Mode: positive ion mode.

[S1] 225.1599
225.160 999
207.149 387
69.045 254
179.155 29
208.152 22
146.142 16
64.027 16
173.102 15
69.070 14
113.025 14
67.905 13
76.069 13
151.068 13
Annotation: Likely formula C12H20N2O2 ([M+H]+, ion C12H21N2O2+). Estimated probability 0.89. RT 116 s.
Assigned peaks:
- 225.160: C12H21N2O2+ precursor
- 207.149: C12H19N2O+ (H2O lost)
- 179.155: C11H19N2+ (CH2O2 lost)
- 69.045: C3H5N2+

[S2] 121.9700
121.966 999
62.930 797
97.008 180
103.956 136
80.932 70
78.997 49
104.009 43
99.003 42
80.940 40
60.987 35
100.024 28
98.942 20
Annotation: No confident match or formula. RT 118 s.

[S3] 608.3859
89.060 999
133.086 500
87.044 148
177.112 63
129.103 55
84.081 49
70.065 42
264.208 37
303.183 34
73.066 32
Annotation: HO-PEG13-OH, OCCOCCOCCOCCOCCOCCOCCOCCOCCOCCOCCOCCOCCO; C26H54O14, [M+NH4]+. No standard was run. Estimated probability 0.96. RT 120 s.
Assigned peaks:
- 177.112: C8H17O4+ (*CCOCCOCCOCCO)
- 133.086: C6H13O3+ (*CCOCCOCCO)
- 89.060: C4H9O2+ (*CCOCCO)
- 87.044: C4H7O2+
Possible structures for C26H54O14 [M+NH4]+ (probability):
- HO-PEG13-OH, OCCOCCOCCOCCOCCOCCOCCOCCOCCOCCOCCOCCOCCO 96%
- other 4%

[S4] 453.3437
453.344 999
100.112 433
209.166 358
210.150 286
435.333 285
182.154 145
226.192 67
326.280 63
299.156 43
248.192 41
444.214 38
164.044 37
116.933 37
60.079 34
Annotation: Ion formula C24H45N4O4+; adduct and structure open. Class: Lactams. Estimated probability 1.00. RT 121 s.
Assigned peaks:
- 453.344: C24H45N4O4+ precursor
- 435.333: C24H43N4O3+ (H2O lost)
- 326.280: C18H36N3O2+
- 226.192: C12H24N3O+
- 210.150: C12H20NO2+
- 209.166: C12H21N2O+
- 182.154: C11H20NO+
- 100.112: C6H14N+

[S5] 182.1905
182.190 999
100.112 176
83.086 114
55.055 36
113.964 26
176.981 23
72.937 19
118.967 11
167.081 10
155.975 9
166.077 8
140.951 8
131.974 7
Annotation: Ion formula C12H24N+; adduct and structure open. Class: Organonitrogen compounds. Estimated probability 1.00. RT 122 s.
Assigned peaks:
- 182.190: C12H24N+ precursor
- 100.112: C6H14N+ (C6H10 lost)
- 83.086: C6H11+ (C6H13N lost)
- 55.055: C4H7+

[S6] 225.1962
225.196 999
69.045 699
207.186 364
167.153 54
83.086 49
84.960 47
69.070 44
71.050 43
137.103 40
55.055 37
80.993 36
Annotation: Likely formula C13H24N2O ([M+H]+, ion C13H25N2O+). Estimated probability 0.93. RT 128 s.
Assigned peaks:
- 225.196: C13H25N2O+ precursor
- 207.186: C13H23N2+ (H2O lost)
- 83.086: C6H11+
- 69.070: C5H9+
- 69.045: C3H5N2+
- 55.055: C4H7+
Possible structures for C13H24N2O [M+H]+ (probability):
- CCC(O)CCCCCCCn1ccnc1 (in silico) 9%
- 10-imidazol-1-yldecan-1-ol, OCCCCCCCCCCn1ccnc1 6%
- 10-imidazol-1-yldecan-2-ol, CC(O)CCCCCCCCn1ccnc1 5%
- CCCCCCCCCC(O)n1ccnc1 (in silico) 3%
- other 77%

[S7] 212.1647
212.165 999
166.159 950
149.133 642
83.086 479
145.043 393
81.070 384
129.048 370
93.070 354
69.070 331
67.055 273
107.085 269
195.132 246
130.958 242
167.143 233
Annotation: Ion formula C12H22NO2+; adduct and structure open. Estimated probability 1.00. RT 129 s.
Assigned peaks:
- 212.165: C12H22NO2+ precursor
- 167.143: C11H19O+ (CH3NO lost)
- 166.159: C11H20N+ (CH2O2 lost)
- 149.133: C11H17+ (CH5NO2 lost)
- 107.085: C8H11+
- 93.070: C7H9+
- 83.086: C6H11+
- 81.070: C6H9+
- 69.070: C5H9+
- 67.055: C5H7+
Possible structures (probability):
- azacyclotridecane-2,13-dione, O=C1CCCCCCCCCCC(=O)N1 as [M+H]+ 16%
- 12-amino-12-oxododecanoic acid, NC(=O)CCCCCCCCCCC(=O)O as [M+H-H2O]+ (in silico) 9%
- other 75%

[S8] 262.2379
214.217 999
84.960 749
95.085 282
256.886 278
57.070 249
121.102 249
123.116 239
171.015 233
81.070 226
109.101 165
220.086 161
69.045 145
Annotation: Ion formula C14H32NO3+; adduct and structure open. Estimated probability 0.92. RT 133 s.
Assigned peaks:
- 214.217: C13H28NO+ (CH4O2 lost)
- 123.116: C9H15+
- 121.102: C9H13+
- 109.101: C8H13+
- 95.085: C7H11+
- 81.070: C6H9+
- 57.070: C4H9+
Possible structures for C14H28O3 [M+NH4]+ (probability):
- 2-hydroxymyristate, CCCCCCCCCCCCC(O)C(=O)O 8%
- CCCCCCCCC(O)CCCCC(=O)O 3%
- other 89%

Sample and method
Mass spectrometer: Q Exactive
Study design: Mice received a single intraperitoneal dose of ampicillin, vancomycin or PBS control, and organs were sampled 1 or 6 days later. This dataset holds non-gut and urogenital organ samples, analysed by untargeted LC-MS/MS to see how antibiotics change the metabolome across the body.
Sample metadata: run type: blank
Data set: ABX 3D Mouse Plates 22-28
Keywords: 3DMouse
Accession: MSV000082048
